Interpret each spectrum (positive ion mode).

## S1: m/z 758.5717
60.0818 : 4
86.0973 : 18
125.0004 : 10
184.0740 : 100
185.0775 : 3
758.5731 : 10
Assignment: Level 3: PC 34:2 | C42H80NO8P | [M+H]+. RT = 758 s.
Peak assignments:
- 86.0973 = C5H12N+
- 125.0004 = C2H6O4P+
- 758.5731 = precursor

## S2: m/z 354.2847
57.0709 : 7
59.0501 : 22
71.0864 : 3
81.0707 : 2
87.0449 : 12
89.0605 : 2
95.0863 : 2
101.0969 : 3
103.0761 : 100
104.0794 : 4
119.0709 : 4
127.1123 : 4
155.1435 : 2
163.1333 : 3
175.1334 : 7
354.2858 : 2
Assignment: Likely formula C17H36O6 ([M+NH4]+, ion C17H40NO6+). Class: Organooxygen compounds. Confidence 0.94. RT = 737 s.
Peak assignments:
- 57.0709 = C4H9+
- 59.0501 = C3H7O+
- 87.0449 = C4H7O2+
- 103.0761 = C5H11O2+
- 175.1334 = C9H19O3+
- 354.2858 = precursor
Candidates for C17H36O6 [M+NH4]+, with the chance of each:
- CCCCOCCOCCOCOCCOCCOCCCC 0.42
- not listed 0.58

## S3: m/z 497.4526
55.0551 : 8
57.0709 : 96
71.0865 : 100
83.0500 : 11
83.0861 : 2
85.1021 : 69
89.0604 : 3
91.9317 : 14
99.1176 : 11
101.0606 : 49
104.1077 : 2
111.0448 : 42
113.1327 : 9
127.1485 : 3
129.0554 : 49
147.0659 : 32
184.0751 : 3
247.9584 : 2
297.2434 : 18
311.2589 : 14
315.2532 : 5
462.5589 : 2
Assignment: Ion formula C31H61O4+; adduct and structure open. Confidence 0.99. RT = 747 s.
Peak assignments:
- 55.0551 = C4H7+
- 57.0709 = C4H9+
- 71.0865 = C5H11+
- 83.0500 = C5H7O+
- 85.1021 = C6H13+
- 99.1176 = C7H15+
- 101.0606 = C5H9O2+
- 111.0448 = C6H7O2+
- 113.1327 = C8H17+
- 129.0554 = C6H9O3+
- 147.0659 = C6H11O4+
- 297.2434 = C18H33O3+
- 311.2589 = C19H35O3+
- 315.2532 = C18H35O4+

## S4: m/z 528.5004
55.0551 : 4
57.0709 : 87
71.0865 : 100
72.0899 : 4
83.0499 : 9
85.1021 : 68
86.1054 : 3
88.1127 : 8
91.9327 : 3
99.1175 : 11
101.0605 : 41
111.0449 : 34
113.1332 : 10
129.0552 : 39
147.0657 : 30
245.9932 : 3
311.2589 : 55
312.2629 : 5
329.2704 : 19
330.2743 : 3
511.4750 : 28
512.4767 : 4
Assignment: Ion formula C32H66NO4+; adduct and structure open. Confidence 1.00. RT = 754 s.
Peak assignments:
- 55.0551 = C4H7+
- 57.0709 = C4H9+
- 71.0865 = C5H11+
- 83.0499 = C5H7O+
- 85.1021 = C6H13+
- 99.1175 = C7H15+
- 101.0605 = C5H9O2+
- 111.0449 = C6H7O2+
- 113.1332 = C8H17+
- 129.0552 = C6H9O3+
- 147.0657 = C6H11O4+
- 329.2704 = C19H37O4+
- 511.4750 = C32H63O4+ (NH3 lost)

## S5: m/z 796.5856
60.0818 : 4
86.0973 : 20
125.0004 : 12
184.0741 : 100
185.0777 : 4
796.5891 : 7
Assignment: Ion formula C45H83NO8P+; adduct and structure open. Class: Glycerophospholipids. Confidence 0.94. RT = 760 s.
Peak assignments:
- 86.0973 = C5H12N+
- 125.0004 = C2H6O4P+
- 796.5891 = precursor

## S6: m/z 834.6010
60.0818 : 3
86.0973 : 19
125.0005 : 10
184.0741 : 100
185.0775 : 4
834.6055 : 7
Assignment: Level 3: PC 40:6 | C48H84NO8P | [M+H]+. RT = 746 s.
Peak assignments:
- 86.0973 = C5H12N+
- 125.0005 = C2H6O4P+
- 834.6055 = precursor

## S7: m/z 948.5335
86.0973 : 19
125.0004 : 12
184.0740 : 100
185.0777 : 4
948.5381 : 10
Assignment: No confident match or formula. RT = 737 s

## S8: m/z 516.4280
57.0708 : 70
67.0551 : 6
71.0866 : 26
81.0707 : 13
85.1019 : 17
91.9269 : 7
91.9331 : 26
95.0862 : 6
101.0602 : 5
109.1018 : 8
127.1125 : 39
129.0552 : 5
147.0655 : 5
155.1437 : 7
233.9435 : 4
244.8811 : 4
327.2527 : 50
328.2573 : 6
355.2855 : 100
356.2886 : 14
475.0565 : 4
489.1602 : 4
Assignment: Likely formula C29H54O6 ([M+NH4]+, ion C29H58NO6+). Confidence 0.96. RT = 734 s.
Peak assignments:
- 57.0708 = C4H9+
- 67.0551 = C5H7+
- 71.0866 = C5H11+
- 81.0707 = C6H9+
- 85.1019 = C6H13+
- 95.0862 = C7H11+
- 101.0602 = C5H9O2+
- 109.1018 = C8H13+
- 127.1125 = C8H15O+
- 129.0552 = C6H9O3+
- 147.0655 = C6H11O4+
- 155.1437 = C10H19O+
- 355.2855 = C21H39O4+

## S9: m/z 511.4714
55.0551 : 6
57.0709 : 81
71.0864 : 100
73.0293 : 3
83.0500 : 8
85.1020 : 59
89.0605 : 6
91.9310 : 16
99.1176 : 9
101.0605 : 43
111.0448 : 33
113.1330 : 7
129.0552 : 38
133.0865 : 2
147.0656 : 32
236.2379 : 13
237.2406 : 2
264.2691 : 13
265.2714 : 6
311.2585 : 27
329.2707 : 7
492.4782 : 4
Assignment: Ion formula C32H63O4+; adduct and structure open. Confidence 0.99. RT = 741 s.
Peak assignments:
- 55.0551 = C4H7+
- 57.0709 = C4H9+
- 71.0864 = C5H11+
- 83.0500 = C5H7O+
- 85.1020 = C6H13+
- 99.1176 = C7H15+
- 101.0605 = C5H9O2+
- 111.0448 = C6H7O2+
- 113.1330 = C8H17+
- 129.0552 = C6H9O3+
- 147.0656 = C6H11O4+
- 311.2585 = C19H35O3+
- 329.2707 = C19H37O4+

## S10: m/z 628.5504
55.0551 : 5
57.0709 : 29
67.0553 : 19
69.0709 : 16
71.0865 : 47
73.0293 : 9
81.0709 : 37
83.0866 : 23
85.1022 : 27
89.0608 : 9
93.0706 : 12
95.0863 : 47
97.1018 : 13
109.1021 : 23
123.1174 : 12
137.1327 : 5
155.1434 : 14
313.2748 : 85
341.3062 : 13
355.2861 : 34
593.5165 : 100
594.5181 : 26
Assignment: Tentative composition C37H74NO6+. RT = 751 s.
Peak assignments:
- 55.0551 = C4H7+
- 57.0709 = C4H9+
- 67.0553 = C5H7+
- 69.0709 = C5H9+
- 71.0865 = C5H11+
- 73.0293 = C3H5O2+
- 81.0709 = C6H9+
- 83.0866 = C6H11+
- 85.1022 = C6H13+
- 93.0706 = C7H9+
- 95.0863 = C7H11+
- 97.1018 = C7H13+
- 109.1021 = C8H13+
- 123.1174 = C9H15+
- 137.1327 = C10H17+
- 155.1434 = C10H19O+
- 313.2748 = C19H37O3+
- 341.3062 = C21H41O3+
- 355.2861 = C21H39O4+
- 593.5165 = C37H69O5+ (H2O + NH3 lost)

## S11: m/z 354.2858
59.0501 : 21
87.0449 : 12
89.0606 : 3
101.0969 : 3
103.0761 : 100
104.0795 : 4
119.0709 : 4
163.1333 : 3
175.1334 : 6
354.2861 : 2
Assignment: Likely formula C17H36O6 ([M+NH4]+, ion C17H40NO6+). Confidence 0.95. RT = 755 s.
Peak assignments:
- 59.0501 = C3H7O+
- 87.0449 = C4H7O2+
- 103.0761 = C5H11O2+
- 175.1334 = C9H19O3+
- 354.2861 = precursor
Candidates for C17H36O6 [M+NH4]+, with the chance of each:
- CCCCOCCOCCOCOCCOCCOCCCC 0.42
- not listed 0.58

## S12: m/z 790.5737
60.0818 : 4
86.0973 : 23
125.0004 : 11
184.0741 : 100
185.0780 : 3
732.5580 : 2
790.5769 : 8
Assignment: [M+H]+ of PC O-38:7, C46H80NO7P (rule-based lipid annotation). RT = 747 s.
Peak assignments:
- 86.0973 = C5H12N+
- 125.0004 = C2H6O4P+
- 790.5769 = precursor

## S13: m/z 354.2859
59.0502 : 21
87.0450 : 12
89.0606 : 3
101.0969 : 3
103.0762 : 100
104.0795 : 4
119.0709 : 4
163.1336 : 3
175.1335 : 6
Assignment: Likely formula C17H36O6 ([M+NH4]+, ion C17H40NO6+). Confidence 0.95. RT = 746 s.
Peak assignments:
- 59.0502 = C3H7O+
- 87.0450 = C4H7O2+
- 103.0762 = C5H11O2+
- 175.1335 = C9H19O3+
Candidates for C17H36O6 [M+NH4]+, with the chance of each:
- CCCCOCCOCCOCOCCOCCOCCCC 0.42
- not listed 0.58

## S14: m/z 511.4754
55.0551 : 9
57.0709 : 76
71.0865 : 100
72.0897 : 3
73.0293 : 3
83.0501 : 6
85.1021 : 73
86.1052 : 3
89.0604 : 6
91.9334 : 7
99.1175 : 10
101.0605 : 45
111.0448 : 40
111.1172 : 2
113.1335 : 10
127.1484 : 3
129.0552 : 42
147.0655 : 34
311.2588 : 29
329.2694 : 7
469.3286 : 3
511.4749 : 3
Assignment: Ion formula C32H63O4+; adduct and structure open. Class: Fatty Acyls. Confidence 0.99. RT = 758 s.
Peak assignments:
- 55.0551 = C4H7+
- 57.0709 = C4H9+
- 71.0865 = C5H11+
- 83.0501 = C5H7O+
- 85.1021 = C6H13+
- 99.1175 = C7H15+
- 101.0605 = C5H9O2+
- 111.0448 = C6H7O2+
- 113.1335 = C8H17+
- 129.0552 = C6H9O3+
- 147.0655 = C6H11O4+
- 311.2588 = C19H35O3+
- 329.2694 = C19H37O4+
- 511.4749 = precursor

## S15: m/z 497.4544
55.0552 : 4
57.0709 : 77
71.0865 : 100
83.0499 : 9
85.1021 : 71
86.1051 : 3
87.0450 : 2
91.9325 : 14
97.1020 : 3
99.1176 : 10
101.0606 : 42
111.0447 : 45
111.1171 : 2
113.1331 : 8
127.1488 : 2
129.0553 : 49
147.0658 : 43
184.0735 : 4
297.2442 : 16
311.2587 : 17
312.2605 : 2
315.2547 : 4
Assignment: Ion formula C31H61O4+; adduct and structure open. Confidence 0.99. RT = 756 s.
Peak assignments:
- 57.0709 = C4H9+
- 71.0865 = C5H11+
- 83.0499 = C5H7O+
- 85.1021 = C6H13+
- 99.1176 = C7H15+
- 101.0606 = C5H9O2+
- 111.0447 = C6H7O2+
- 113.1331 = C8H17+
- 129.0553 = C6H9O3+
- 147.0658 = C6H11O4+
- 297.2442 = C18H33O3+
- 311.2587 = C19H35O3+

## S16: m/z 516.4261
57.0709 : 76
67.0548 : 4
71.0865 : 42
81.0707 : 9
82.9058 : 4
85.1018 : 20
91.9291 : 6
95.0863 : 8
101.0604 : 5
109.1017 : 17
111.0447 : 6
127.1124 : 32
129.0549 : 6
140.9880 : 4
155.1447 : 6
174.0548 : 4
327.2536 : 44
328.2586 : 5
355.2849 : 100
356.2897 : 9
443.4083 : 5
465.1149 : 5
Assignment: Likely formula C29H54O6 ([M+NH4]+, ion C29H58NO6+). Class: Glycerolipids. Confidence 0.97. RT = 745 s.
Peak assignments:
- 57.0709 = C4H9+
- 67.0548 = C5H7+
- 71.0865 = C5H11+
- 81.0707 = C6H9+
- 85.1018 = C6H13+
- 95.0863 = C7H11+
- 101.0604 = C5H9O2+
- 109.1017 = C8H13+
- 111.0447 = C6H7O2+
- 127.1124 = C8H15O+
- 129.0549 = C6H9O3+
- 155.1447 = C10H19O+
- 327.2536 = C19H35O4+
- 355.2849 = C21H39O4+

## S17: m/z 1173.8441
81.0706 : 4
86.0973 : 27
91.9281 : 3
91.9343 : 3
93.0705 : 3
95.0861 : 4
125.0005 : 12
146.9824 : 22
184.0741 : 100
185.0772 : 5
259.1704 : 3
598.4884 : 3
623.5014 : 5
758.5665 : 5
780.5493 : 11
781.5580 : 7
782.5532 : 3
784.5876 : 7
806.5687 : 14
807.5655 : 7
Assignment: Not annotated. RT = 754 s

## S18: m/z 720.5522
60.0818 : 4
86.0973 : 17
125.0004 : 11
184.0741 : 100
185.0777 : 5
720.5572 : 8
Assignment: [M+H]+ of PC 31:0, C39H78NO8P (rule-based lipid annotation). RT = 752 s.
Peak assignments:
- 86.0973 = C5H12N+
- 125.0004 = C2H6O4P+
- 720.5572 = precursor

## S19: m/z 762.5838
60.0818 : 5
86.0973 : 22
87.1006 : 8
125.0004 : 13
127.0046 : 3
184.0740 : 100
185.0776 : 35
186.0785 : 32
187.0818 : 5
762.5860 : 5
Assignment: No confident match or formula. RT = 749 s

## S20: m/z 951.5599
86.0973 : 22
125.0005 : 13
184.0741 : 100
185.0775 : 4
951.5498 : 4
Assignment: Not annotated. RT = 760 s

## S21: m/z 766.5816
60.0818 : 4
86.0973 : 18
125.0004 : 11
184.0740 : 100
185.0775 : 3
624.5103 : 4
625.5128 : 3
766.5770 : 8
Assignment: Ion formula C44H81NO7P+; adduct and structure open. Class: Glycerophospholipids. Confidence 0.99. RT = 743 s.
Peak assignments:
- 86.0973 = C5H12N+
- 125.0004 = C2H6O4P+
- 766.5770 = precursor

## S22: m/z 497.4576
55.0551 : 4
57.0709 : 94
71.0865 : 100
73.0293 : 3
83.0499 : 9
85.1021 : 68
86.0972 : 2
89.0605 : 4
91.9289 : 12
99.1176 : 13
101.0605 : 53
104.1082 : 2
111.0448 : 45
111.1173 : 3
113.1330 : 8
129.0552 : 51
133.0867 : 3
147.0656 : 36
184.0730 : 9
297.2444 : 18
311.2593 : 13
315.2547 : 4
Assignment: Ion formula C31H61O4+; adduct and structure open. Class: Fatty Acyls. Confidence 0.99. RT = 737 s.
Peak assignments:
- 55.0551 = C4H7+
- 57.0709 = C4H9+
- 71.0865 = C5H11+
- 83.0499 = C5H7O+
- 85.1021 = C6H13+
- 99.1176 = C7H15+
- 101.0605 = C5H9O2+
- 111.0448 = C6H7O2+
- 113.1330 = C8H17+
- 129.0552 = C6H9O3+
- 147.0656 = C6H11O4+
- 297.2444 = C18H33O3+
- 311.2593 = C19H35O3+
- 315.2547 = C18H35O4+

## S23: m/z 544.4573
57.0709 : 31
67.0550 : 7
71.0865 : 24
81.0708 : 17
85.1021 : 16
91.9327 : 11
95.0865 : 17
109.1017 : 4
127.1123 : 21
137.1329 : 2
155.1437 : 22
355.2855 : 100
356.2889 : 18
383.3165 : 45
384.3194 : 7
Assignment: Likely formula C31H58O6 ([M+NH4]+, ion C31H62NO6+). Confidence 1.00. RT = 745 s.
Peak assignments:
- 57.0709 = C4H9+
- 67.0550 = C5H7+
- 71.0865 = C5H11+
- 81.0708 = C6H9+
- 85.1021 = C6H13+
- 95.0865 = C7H11+
- 127.1123 = C8H15O+
- 155.1437 = C10H19O+
- 355.2855 = C21H39O4+
- 383.3165 = C23H43O4+

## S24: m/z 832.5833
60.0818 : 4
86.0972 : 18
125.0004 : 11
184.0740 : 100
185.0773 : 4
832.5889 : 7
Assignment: [M+H]+ of PC 40:7, C48H82NO8P (rule-based lipid annotation). RT = 736 s.
Peak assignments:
- 86.0972 = C5H12N+
- 125.0004 = C2H6O4P+
- 832.5889 = precursor

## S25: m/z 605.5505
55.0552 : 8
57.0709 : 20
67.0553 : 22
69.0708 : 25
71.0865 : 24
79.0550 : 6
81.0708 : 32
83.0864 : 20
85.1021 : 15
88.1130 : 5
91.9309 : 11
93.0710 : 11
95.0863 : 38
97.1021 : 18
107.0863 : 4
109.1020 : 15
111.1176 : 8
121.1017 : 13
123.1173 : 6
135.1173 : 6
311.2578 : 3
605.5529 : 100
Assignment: Likely formula C39H74O5 ([M+H-H2O]+, ion C39H73O4+). Confidence 0.95. RT = 762 s.
Peak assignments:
- 55.0552 = C4H7+
- 57.0709 = C4H9+
- 67.0553 = C5H7+
- 69.0708 = C5H9+
- 71.0865 = C5H11+
- 79.0550 = C6H7+
- 81.0708 = C6H9+
- 83.0864 = C6H11+
- 85.1021 = C6H13+
- 93.0710 = C7H9+
- 95.0863 = C7H11+
- 97.1021 = C7H13+
- 107.0863 = C8H11+
- 109.1020 = C8H13+
- 111.1176 = C8H15+
- 121.1017 = C9H13+
- 123.1173 = C9H15+
- 135.1173 = C10H15+
- 605.5529 = precursor

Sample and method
Organism or sample type: Homo sapiens
MS platform: Q-Exactive
Preparation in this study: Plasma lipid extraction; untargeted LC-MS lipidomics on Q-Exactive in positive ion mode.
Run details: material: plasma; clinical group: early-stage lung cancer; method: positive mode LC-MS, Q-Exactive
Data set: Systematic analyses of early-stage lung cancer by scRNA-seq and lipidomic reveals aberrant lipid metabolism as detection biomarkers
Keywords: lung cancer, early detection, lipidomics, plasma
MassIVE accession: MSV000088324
